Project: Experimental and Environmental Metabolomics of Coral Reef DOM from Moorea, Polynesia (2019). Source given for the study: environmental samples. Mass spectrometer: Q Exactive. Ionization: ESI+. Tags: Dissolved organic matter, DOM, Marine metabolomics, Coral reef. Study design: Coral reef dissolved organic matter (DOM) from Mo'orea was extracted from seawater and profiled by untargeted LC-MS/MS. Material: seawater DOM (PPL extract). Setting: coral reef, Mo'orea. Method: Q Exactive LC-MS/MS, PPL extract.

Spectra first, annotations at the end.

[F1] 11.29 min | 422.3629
81.070 10 C6H9+
85.065 16 C5H9O+
87.044 100 C4H7O2+
89.060 13
95.086 16 C7H11+
103.039 7 C4H7O3+
121.101 7
122.096 8 C8H12N+
123.080 15
140.107 40 C8H14NO+
141.091 11 C8H13O2+
149.096 18 C10H13O+
157.134 10
158.118 30 C8H16NO2+
166.123 27 C10H16NO+
167.107 7 C10H15O2+
195.123 7
256.264 10 C16H34NO+
[F2] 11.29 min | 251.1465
95.049 3 C6H7O+
133.101 2
149.042 3 C9H9S+
163.058 31 C10H11S+ (C5H12O lost)
164.065 11 C10H12S+•
171.117 7 C13H15+ (C2H8OS lost)
172.125 2
176.065 2
177.073 23 C11H13S+ (C4H10O lost)
179.089 22 C11H15S+ (C4H8O lost)
185.132 4 C14H17+ (CH6OS lost)
189.073 5 C12H13S+ (C3H10O lost)
191.089 32 C12H15S+ (C3H8O lost)
200.156 36 C15H20+•
204.097 15 C13H16S+•
205.105 37 C13H17S+ (C2H6O lost)
233.135 9 C15H21S+ (H2O lost)
251.146 100 C15H23OS+ (precursor)
[F3] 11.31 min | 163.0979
81.045 40 C4H5N2+ (C4H6N2 lost)
82.053 45
95.060 10 C5H7N2+ (C3H4N2 lost)
97.076 13 C5H9N2+ (C3H2N2 lost)
122.071 100 C6H8N3+ (C2H3N lost)
123.079 43
136.087 29 C7H10N3+ (HCN lost)
140.082 25
163.098 93 C8H11N4+ (precursor)
[F4] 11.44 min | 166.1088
124.087 18 C6H10N3+ (CH2N2 lost)
125.082 100 C5H9N4+ (C2H3N lost)
149.082 18 C7H9N4+ (NH3 lost)
166.109 31 C7H12N5+ (precursor)
[F5] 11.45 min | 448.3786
81.070 5 C6H9+
84.081 9 C5H10N+
85.065 100 C5H9O+
93.070 7 C7H9+
95.086 7 C7H11+
107.086 18 C8H11+
108.081 10 C7H10N+
109.065 9 C7H9O+
121.101 16
123.081 7
125.096 9 C8H13O+
131.086 16 C10H11+
139.112 5 C9H15O+
148.112 22 C10H14N+
149.096 57 C10H13O+
166.123 81 C10H16NO+
167.107 21 C10H15O2+
282.279 9 C18H36NO+
[F6] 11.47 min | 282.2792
81.070 27 C6H9+
83.086 45 C6H11+
93.070 13 C7H9+
95.086 32 C7H11+
97.065 13 C6H9O+
97.101 44 C7H13+
100.076 19 C5H10NO+
107.086 14 C8H11+
109.101 19 C8H13+
111.117 26 C8H15+
114.091 22 C6H12NO+
121.101 21
128.107 13 C7H14NO+
135.117 28 C10H15+
149.133 20 C11H17+
247.242 38 C18H31+ (H2O + NH3 lost)
265.253 29 C18H33O+ (NH3 lost)
282.279 100 C18H36NO+ (precursor)
[F7] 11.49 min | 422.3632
81.070 6 C6H9+
95.086 25 C7H11+
97.101 13 C7H13+
123.081 7
140.107 100 C8H14NO+
147.117 5 C11H15+
149.096 9
158.118 58 C8H16NO2+
166.123 12
[F8] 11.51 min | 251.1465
99.044 6
109.065 6 C7H9O+
123.080 7
133.101 9
151.112 5 C10H15O+
163.058 28 C10H11S+ (C5H12O lost)
164.065 11 C10H12S+•
169.122 6
171.117 6 C13H15+ (C2H8OS lost)
177.073 25 C11H13S+ (C4H10O lost)
179.089 21 C11H15S+ (C4H8O lost)
191.089 29 C12H15S+ (C3H8O lost)
200.156 31 C15H20+•
204.097 13 C13H16S+•
205.105 35 C13H17S+ (C2H6O lost)
233.134 7
233.156 7
251.146 100 C15H23OS+ (precursor)

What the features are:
F1 (422.3629): Likely formula C26H47NO3 ([M+H]+, ion C26H48NO3+).
F2 (251.1465): Tentative composition C15H23OS+.
F3 (163.0979): Composition C8H11N4+; not identified further.
F4 (166.1088): Composition C7H12N5+; not identified further.
F5 (448.3786): Composition C28H50NO3+; not identified further.
F6 (282.2792): Composition C18H36NO+; not identified further. Likely class: Fatty Acyls.
F7 (422.3632): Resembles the [M+H]+ spectrum of FA 18:1 amide of gamma-aminobutyric acid (m/z 368.3159); the precursor differs by +C4H6. (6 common, 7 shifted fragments) So [M+H]+ of C26H47NO3. The scaffold is a hypothesis.
F8 (251.1465): Tentative composition C15H23OS+.
